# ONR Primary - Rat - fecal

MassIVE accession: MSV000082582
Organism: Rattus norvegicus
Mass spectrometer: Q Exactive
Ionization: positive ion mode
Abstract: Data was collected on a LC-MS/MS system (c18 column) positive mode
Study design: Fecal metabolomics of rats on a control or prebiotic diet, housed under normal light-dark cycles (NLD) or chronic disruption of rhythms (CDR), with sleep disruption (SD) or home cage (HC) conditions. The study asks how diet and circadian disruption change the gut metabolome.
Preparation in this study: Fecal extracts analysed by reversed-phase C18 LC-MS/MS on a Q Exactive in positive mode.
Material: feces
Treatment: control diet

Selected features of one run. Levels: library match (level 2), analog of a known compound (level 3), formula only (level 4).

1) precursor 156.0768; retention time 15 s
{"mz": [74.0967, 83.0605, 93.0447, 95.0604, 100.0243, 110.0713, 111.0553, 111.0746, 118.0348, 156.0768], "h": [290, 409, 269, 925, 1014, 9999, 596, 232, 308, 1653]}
C6H9N3O2, [M+H]+: histidine or an isomer (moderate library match). NC(Cc1cnc[nH]1)C(=O)O. Compound class: Organic acids and derivatives > Carboxylic acids and derivatives.
Assigned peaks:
- m/z 83.0605 C4H7N2+ (C2H3NO2 lost)
- m/z 93.0447 C5H5N2+ (CH5NO2 lost)
- m/z 95.0604 C5H7N2+ (CH3NO2 lost)
- m/z 110.0713 C5H8N3+ (CH2O2 lost)
- m/z 156.0768 C6H10N3O2+ precursor

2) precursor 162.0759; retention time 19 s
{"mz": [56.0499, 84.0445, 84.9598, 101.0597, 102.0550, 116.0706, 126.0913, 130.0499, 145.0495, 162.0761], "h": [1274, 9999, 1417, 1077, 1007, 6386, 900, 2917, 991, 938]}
Tentative: Glutamic acid gamma methyl ester (C6H11NO4, [M+H]+), COC(=O)CCC(N)C(=O)O, or a close isomer.
Assigned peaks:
- m/z 56.0499 C3H6N+
- m/z 84.0445 C4H6NO+ (C2H6O3 lost)
- m/z 102.0550 C4H8NO2+ (C2H4O2 lost)
- m/z 116.0706 C5H10NO2+ (CH2O2 lost)
- m/z 130.0499 C5H8NO3+ (CH4O lost)
- m/z 145.0495 C6H9O4+ (NH3 lost)
- m/z 162.0761 C6H12NO4+ precursor

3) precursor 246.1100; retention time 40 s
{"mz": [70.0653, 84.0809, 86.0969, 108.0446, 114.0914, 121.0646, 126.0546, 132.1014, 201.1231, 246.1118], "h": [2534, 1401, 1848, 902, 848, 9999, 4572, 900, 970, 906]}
Ion formula C14H16NO3+; adduct and structure open. Estimated probability 0.91.
Assigned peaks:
- m/z 70.0653 C4H8N+
- m/z 84.0809 C5H10N+
- m/z 108.0446 C6H6NO+
- m/z 114.0914 C6H12NO+
- m/z 121.0646 C8H9O+
- m/z 126.0546 C6H8NO2+
- m/z 246.1118 C14H16NO3+ precursor
